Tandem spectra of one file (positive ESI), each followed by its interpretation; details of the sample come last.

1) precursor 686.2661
{"peaks": [[85.029, 41, "C4H5O2+"], [127.040, 14], [131.049, 24], [137.060, 999, "C8H9O2+"], [145.050, 27], [147.044, 132, "C9H7O2+"], [149.060, 25], [161.060, 224, "C10H9O2+"], [162.067, 10], [163.075, 73, "C10H11O2+"], [173.060, 65, "C11H9O2+"], [179.070, 32], [185.059, 17], [191.070, 34], [193.086, 32], [203.070, 32], [247.076, 14], [251.107, 15], [265.086, 23], [277.086, 69, "C18H13O3+"], [279.101, 51, "C18H15O3+"], [291.101, 21], [297.112, 435, "C18H17O4+"], [309.112, 175, "C19H17O4+"], [315.122, 86, "C18H19O5+"], [327.122, 158, "C19H19O5+"], [345.133, 33]]}
Result: Ion C31H44NO16+, likely [M+NH4]+ of C31H40O16; structure open. Confidence 0.99. Retention time: 2.0 min.

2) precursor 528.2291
{"peaks": [[69.034, 81, "C4H5O+"], [71.050, 23], [81.034, 67, "C5H5O+"], [85.029, 623, "C4H5O2+"], [87.008, 102, "C3H3O3+"], [97.029, 237, "C5H5O2+"], [99.044, 95, "C5H7O2+"], [105.019, 994, "C3H5O4+"], [109.029, 209, "C6H5O2+"], [111.081, 22], [127.039, 999, "C6H7O3+"], [139.075, 29], [140.068, 25], [141.091, 62, "C8H13O2+"], [145.049, 539, "C6H9O4+"], [147.029, 46, "C5H7O5+"], [151.075, 38], [157.956, 22], [159.029, 89, "C6H7O5+"], [189.040, 61, "C7H9O6+"], [191.107, 44, "C12H15O2+"], [209.117, 109, "C12H17O3+"], [213.039, 60, "C9H9O6+"], [227.127, 24], [231.050, 452, "C9H11O7+"], [249.061, 123, "C9H13O8+"], [253.073, 26], [269.138, 74, "C14H21O5+"], [295.118, 258], [305.772, 25], [313.128, 68], [331.139, 23], [335.265, 52], [335.302, 37], [335.349, 25], [355.919, 23]]}
Result: Ion C21H38NO14+, likely [M+NH4]+ of C21H34O14; structure open. Confidence 0.99. Retention time: 4.6 min.

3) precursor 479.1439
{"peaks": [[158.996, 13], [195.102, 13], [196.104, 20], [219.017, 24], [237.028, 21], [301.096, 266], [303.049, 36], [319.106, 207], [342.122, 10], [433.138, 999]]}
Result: Not annotated. Retention time: 4.2 min.

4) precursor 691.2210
{"peaks": [[68.939, 20], [135.061, 27], [255.259, 28], [511.157, 112, "C25H28NaO10+"], [529.168, 331, "C25H30NaO11+"], [691.220, 999, "C31H40NaO16+ (precursor)"]]}
Result: Composition C31H40NaO16+; not identified further. Confidence 0.98. Retention time: 2.0 min.
Ranked candidates for C31H40O16 [M+Na]+: 16% COc1cc(CC2C(=O)OCC2c2ccc(OC3OC(CO)C(O)C(O)C3O)c(OC)c2)ccc1OC1OC(CO)C(O)C(O)C1O | 84% something else

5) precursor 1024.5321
{"peaks": [[71.050, 194, "C4H7O+"], [85.029, 556, "C4H5O2+"], [111.044, 74, "C6H7O2+"], [127.040, 75, "C6H7O3+"], [129.055, 430, "C6H9O3+"], [147.065, 231, "C6H11O4+"], [173.132, 102, "C13H17+"], [185.133, 109, "C14H17+"], [187.148, 160, "C14H19+"], [189.127, 92, "C13H17O+"], [191.142, 80, "C13H19O+"], [199.148, 83, "C15H19+"], [201.163, 103], [203.144, 184, "C14H19O+"], [215.143, 65, "C15H19O+"], [217.158, 75, "C15H21O+"], [221.153, 88, "C14H21O2+"], [229.158, 65, "C16H21O+"], [309.117, 69, "C12H21O9+"], [389.283, 117, "C28H37O+"], [401.282, 107, "C29H37O+"], [407.292, 101, "C28H39O2+"], [419.292, 92], [425.307, 62], [435.289, 297, "C29H39O3+"], [437.303, 205, "C29H41O3+"], [447.290, 108, "C30H39O3+"], [453.301, 196, "C29H41O4+"], [455.315, 55, "C29H43O4+"], [465.302, 313, "C30H41O4+"], [471.310, 637, "C29H43O5+"], [483.310, 332, "C30H43O5+"], [501.320, 999, "C30H45O6+"], [519.332, 656, "C30H47O7+"], [537.343, 129], [747.479, 90, "C46H67O8+"]]}
Result: Ion C48H82NO22+, likely [M+NH4]+ of C48H78O22; structure open. Confidence 0.97. Retention time: 4.1 min.

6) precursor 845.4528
{"peaks": [[85.029, 126, "C4H5O2+"], [95.086, 123, "C7H11+"], [107.086, 116, "C8H11+"], [109.101, 133, "C8H13+"], [133.102, 108, "C10H13+"], [159.117, 171, "C12H15+"], [161.133, 177, "C12H17+"], [173.133, 184, "C13H17+"], [175.148, 135, "C13H19+"], [183.117, 234, "C14H15+"], [185.132, 327, "C14H17+"], [187.149, 334, "C14H19+"], [199.149, 275, "C15H19+"], [201.164, 343, "C15H21+"], [203.143, 121, "C14H19O+"], [205.159, 222, "C14H21O+"], [211.148, 112, "C16H19+"], [217.159, 238, "C15H21O+"], [219.174, 177, "C15H23O+"], [227.179, 106, "C17H23+"], [229.158, 111, "C16H21O+"], [231.174, 102, "C16H23O+"], [387.304, 108, "C29H39+"], [391.261, 139], [403.300, 383, "C29H39O+"], [405.315, 629, "C29H41O+"], [409.272, 162, "C27H37O3+"], [421.310, 862, "C29H41O2+"], [423.327, 338, "C29H43O2+"], [431.295, 262, "C30H39O2+"], [439.321, 290, "C29H43O3+"], [449.305, 999, "C30H41O3+"], [467.316, 733, "C30H43O4+"], [485.327, 291, "C30H45O5+"], [647.376, 191, "C36H55O10+"], [665.392, 287]]}
Result: Ion C42H69O17+, likely [M+H]+ of C42H68O17; structure open. Confidence 0.98. Retention time: 4.4 min.

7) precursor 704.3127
{"peaks": [[66.093, 13], [85.029, 48, "C4H5O2+"], [117.071, 15], [121.065, 30], [127.039, 17], [131.049, 30], [133.065, 258, "C9H9O+"], [137.060, 999, "C8H9O2+"], [145.050, 23], [145.065, 26], [147.081, 48, "C10H11O+"], [149.059, 36], [151.076, 93, "C9H11O2+"], [157.065, 17], [163.075, 566, "C10H11O2+"], [175.075, 26], [184.203, 15], [189.091, 57, "C12H13O2+"], [203.107, 109, "C13H15O2+"], [221.118, 21], [263.105, 41, "C18H15O2+"], [295.133, 536, "C19H19O3+"], [327.159, 996, "C20H23O4+"], [345.170, 158, "C20H25O5+"]]}
Result: Ion C32H50NO16+, likely [M+NH4]+ of C32H46O16; structure open. Likely class: Lignan glycosides. Confidence 0.99. Retention time: 3.9 min.
Ranked candidates for C32H46O16 [M+NH4]+: 30% Secoisolariciresinol diglucoside, COc1cc(CC(COC2OC(CO)C(O)C(O)C2O)C(COC2OC(CO)C(O)C(O)C2O)Cc2ccc(O)c(OC)c2)ccc1O | 5% COc1cc(CC(C)(OC2OC(CO)C(O)C(O)C2O)C(C)(Cc2ccc(O)c(OC)c2)OC2OC(CO)C(O)C(O)C2O)ccc1O | 65% something else

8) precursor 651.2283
{"peaks": [[73.912, 28], [82.914, 24], [85.029, 110, "C4H5O2+"], [118.857, 26], [120.146, 31], [131.049, 40], [137.060, 999, "C8H9O2+"], [147.044, 107, "C9H7O2+"], [161.059, 308, "C10H9O2+"], [163.075, 73, "C10H11O2+"], [173.060, 105, "C11H9O2+"], [185.060, 35], [213.890, 31], [229.224, 35], [265.085, 34], [271.705, 35], [277.087, 160, "C18H13O3+"], [279.101, 66, "C18H15O3+"], [291.101, 41, "C19H15O3+"], [297.112, 421, "C18H17O4+"], [309.112, 220, "C19H17O4+"], [335.282, 56], [335.321, 96], [335.379, 34], [549.396, 35]]}
Result: Composition C31H39O15+; not identified further. Confidence 0.98. Retention time: 3.3 min.

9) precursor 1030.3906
{"peaks": [[82.913, 12], [85.029, 12], [137.060, 999, "C8H9O2+"], [145.066, 14], [147.044, 113, "C9H7O2+"], [149.059, 24], [161.060, 195, "C10H9O2+"], [163.075, 97, "C10H11O2+"], [172.022, 13], [173.060, 56, "C11H9O2+"], [179.070, 18], [185.060, 21], [191.070, 39], [193.086, 59, "C11H13O3+"], [197.072, 13], [203.071, 44, "C12H11O3+"], [221.079, 16], [265.087, 19], [277.085, 54, "C18H13O3+"], [279.101, 41, "C18H15O3+"], [297.112, 440, "C18H17O4+"], [309.112, 209, "C19H17O4+"], [315.123, 121, "C18H19O5+"], [327.122, 321, "C19H19O5+"], [335.212, 18], [335.246, 17], [335.279, 19], [345.132, 144, "C19H21O6+"], [357.126, 13], [390.917, 16], [489.173, 26], [494.160, 14], [746.209, 22]]}
Result: Ion C50H64NO22+, likely [2M+NH4]+ of C25H30O11; structure open. Another ion of the same compound would help confirm this. Confidence 0.92. Retention time: 4.1 min.

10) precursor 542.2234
{"peaks": [[85.029, 48, "C4H5O2+"], [88.010, 37], [103.054, 42, "C8H7+"], [119.050, 54, "C8H7O+"], [121.066, 45, "C8H9O+"], [131.049, 998, "C9H7O+"], [133.029, 180, "C8H5O2+"], [137.060, 543, "C8H9O2+"], [147.044, 699, "C9H7O2+"], [149.060, 964, "C9H9O2+"], [151.075, 32], [153.054, 48, "C8H9O3+"], [157.065, 34], [161.060, 121, "C10H9O2+"], [162.068, 177, "C10H10O2+•"], [163.075, 999, "C10H11O2+"], [165.055, 248, "C9H9O3+"], [167.071, 47, "C9H11O3+"], [173.060, 131, "C11H9O2+"], [177.055, 580, "C10H9O3+"], [178.063, 45], [179.070, 363, "C10H11O3+"], [185.060, 232, "C12H9O2+"], [191.070, 66, "C11H11O3+"], [203.070, 110, "C12H11O3+"], [277.087, 141, "C18H13O3+"], [279.101, 35], [295.096, 54, "C18H15O4+"], [297.113, 175, "C18H17O4+"], [309.112, 162], [327.121, 155], [335.164, 35], [335.199, 67], [335.235, 63], [459.448, 33], [466.245, 33]]}
Result: Ion C25H36NO12+, likely [M+NH4]+ of C25H32O12; structure open. Confidence 0.99. Retention time: 3.9 min.
Ranked candidates for C25H32O12 [M+NH4]+: 12% COc1cc(C(OC2OC(CO)C(O)C(O)C2O)C(CO)Oc2ccc(C=CCO)cc2O)ccc1O | 88% something else

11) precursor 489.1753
{"peaks": [[69.034, 14], [85.029, 72, "C4H5O2+"], [97.029, 26], [127.039, 21], [131.049, 83, "C9H7O+"], [137.060, 999, "C8H9O2+"], [145.050, 21], [147.044, 172, "C9H7O2+"], [149.059, 17], [161.060, 365, "C10H9O2+"], [162.067, 26], [163.075, 88], [173.060, 130, "C11H9O2+"], [179.070, 17], [185.060, 41, "C12H9O2+"], [201.037, 10], [203.070, 27], [231.081, 11, "C17H11O+"], [237.091, 16, "C16H13O2+"], [247.075, 18, "C17H11O2+"], [249.091, 19, "C17H13O2+"], [251.106, 36, "C17H15O2+"], [259.075, 24, "C18H11O2+"], [265.086, 42, "C17H13O3+"], [277.086, 182, "C18H13O3+"], [279.102, 61, "C18H15O3+"], [281.080, 10], [291.102, 33, "C19H15O3+"], [297.112, 332, "C18H17O4+"], [309.112, 148, "C19H17O4+"], [327.123, 11]]}
Result: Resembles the [M+H-H2O]+ spectrum of Dehydrodiconiferyl alcohol 4-O-beta-D-glucopyranoside (COc1cc(C2Oc3c(OC)cc(C=CCO)cc3C2CO)ccc1OC1OC(CO)C(O)C(O)C1O, m/z 503.1912); the precursor differs by -CH2. 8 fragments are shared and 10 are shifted. Ion formula C25H29O10+. The link is tentative. Retention time: 4.1 min.

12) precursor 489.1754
{"peaks": [[61.895, 26], [82.918, 31], [85.029, 38], [123.116, 30], [127.038, 31], [131.049, 95, "C9H7O+"], [132.066, 33], [137.060, 999, "C8H9O2+"], [147.044, 166, "C9H7O2+"], [149.060, 79, "C9H9O2+"], [154.010, 32], [161.060, 380, "C10H9O2+"], [163.075, 92, "C10H11O2+"], [173.060, 142, "C11H9O2+"], [185.059, 40], [203.068, 42], [265.086, 61, "C17H13O3+"], [277.085, 227, "C18H13O3+"], [279.102, 94, "C18H15O3+"], [297.112, 377, "C18H17O4+"], [309.112, 196, "C19H17O4+"], [335.320, 80], [335.369, 47], [479.462, 38]]}
Result: Composition C25H29O10+; not identified further. Confidence 1.00. Retention time: 3.3 min.

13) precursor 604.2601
{"peaks": [[61.029, 27], [163.075, 62, "C10H11O2+"], [167.070, 999, "C9H11O3+"], [179.069, 21], [187.129, 22], [209.080, 134, "C11H13O4+"], [227.091, 772, "C11H15O5+"], [357.134, 32], [487.767, 21], [503.974, 22], [585.547, 20]]}
Result: Ion C27H42NO14+, likely [M+NH4]+ of C27H38O14; structure open. Confidence 0.98. Retention time: 3.7 min.
Ranked candidates for C27H38O14 [M+NH4]+: 14% COc1cc(C(OC2OC(CO)C(O)C(O)C2O)C(CO)Oc2c(OC)cc(CC(O)CO)cc2OC)ccc1O (in silico) | 4% COc1cc(C(O)C(CO)Oc2c(OC)cc(CC(O)CO)cc2OC)ccc1OC1OC(CO)C(O)C(O)C1O (in silico) | 82% something else

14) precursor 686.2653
{"peaks": [[85.029, 38], [127.039, 17], [131.049, 25], [137.060, 999, "C8H9O2+"], [145.050, 22], [147.044, 135, "C9H7O2+"], [149.060, 29], [161.060, 214, "C10H9O2+"], [162.068, 14], [163.075, 72, "C10H11O2+"], [173.060, 68, "C11H9O2+"], [179.070, 29], [185.060, 17], [191.070, 35], [193.086, 50, "C11H13O3+"], [203.070, 37], [251.107, 12], [265.086, 20], [277.086, 58, "C18H13O3+"], [279.101, 46, "C18H15O3+"], [291.100, 17], [295.097, 11], [297.112, 441, "C18H17O4+"], [309.112, 160, "C19H17O4+"], [315.122, 93, "C18H19O5+"], [327.122, 183, "C19H19O5+"], [345.133, 37]]}
Result: Ion C31H44NO16+, likely [M+NH4]+ of C31H40O16; structure open. Confidence 0.99. Retention time: 3.3 min.

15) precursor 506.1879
{"peaks": [[59.912, 21], [82.924, 25], [85.029, 45, "C4H5O2+"], [100.112, 22], [127.039, 41, "C6H7O3+"], [131.946, 20], [145.050, 51, "C6H9O4+"], [147.044, 999, "C9H7O2+"], [165.055, 691, "C9H9O3+"], [182.082, 21], [193.013, 22], [203.107, 21], [291.086, 59], [309.097, 135, "C15H17O7+"], [335.347, 29], [471.146, 29]]}
Result: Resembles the [M+NH4]+ spectrum of Fructofuranosyl 6-O-(4-hydroxybenzoyl)-alpha-D-glucopyranoside (O=C(OCC1OC(OC2(CO)OC(CO)C(O)C2O)C(O)C(O)C1O)c1ccc(O)cc1, m/z 480.1712); the precursor differs by +C2H2. 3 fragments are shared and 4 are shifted. Formula C21H28O13, [M+NH4]+. Likely change: C2H2 more (two carbons and a double bond). Treat the relationship as a lead only. Retention time: 2.0 min.

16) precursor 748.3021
{"peaks": [[85.029, 81, "C4H5O2+"], [97.029, 18], [127.039, 31], [133.028, 16], [133.065, 18], [137.059, 11], [145.050, 62, "C6H9O4+"], [149.060, 91, "C9H9O2+"], [161.060, 188, "C10H9O2+"], [163.076, 10], [165.055, 27], [177.054, 37], [181.086, 248, "C10H13O3+"], [191.070, 389, "C11H11O3+"], [193.086, 287, "C11H13O3+"], [209.081, 999, "C11H13O4+"], [341.139, 11], [371.134, 55, "C17H23O9+"]]}
Result: Ion C33H50NO18+, likely [M+NH4]+ of C33H46O18; structure open. Confidence 0.99. Retention time: 3.8 min.

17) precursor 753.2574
{"peaks": [[73.070, 37], [161.060, 56, "C10H9O2+"], [193.086, 53, "C11H13O3+"], [215.067, 108, "C11H12NaO3+"], [351.106, 119], [365.121, 118], [365.342, 39], [381.116, 79, "C16H22NaO9+"], [394.124, 129], [573.197, 90], [575.208, 101, "C27H36NaO12+"], [591.203, 144, "C27H36NaO13+"], [753.257, 999, "C33H46NaO18+ (precursor)"]]}
Result: Ion C33H46NaO18+, likely [M+Na]+ of C33H46O18; structure open. Another ion of the same compound would help confirm this. Confidence 0.92. Retention time: 3.8 min.

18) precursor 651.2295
{"peaks": [[85.029, 94, "C4H5O2+"], [85.033, 16], [95.919, 19], [97.029, 33], [127.039, 45, "C6H7O3+"], [131.049, 32], [132.102, 23], [137.060, 999, "C8H9O2+"], [145.050, 23], [147.044, 147, "C9H7O2+"], [161.060, 363, "C10H9O2+"], [162.068, 25], [163.075, 72, "C10H11O2+"], [173.060, 123, "C11H9O2+"], [179.071, 19], [185.059, 38], [187.841, 20], [203.069, 40], [251.108, 24], [265.085, 27], [277.086, 150, "C18H13O3+"], [279.102, 61, "C18H15O3+"], [291.102, 64, "C19H15O3+"], [297.112, 464, "C18H17O4+"], [309.112, 270, "C19H17O4+"], [327.122, 42, "C19H19O5+"]]}
Result: Composition C31H39O15+; not identified further. Confidence 0.98. Retention time: 2.0 min.

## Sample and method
Source: Platycodon grandiflorus
Acquired on: Orbitrap Fusion
Run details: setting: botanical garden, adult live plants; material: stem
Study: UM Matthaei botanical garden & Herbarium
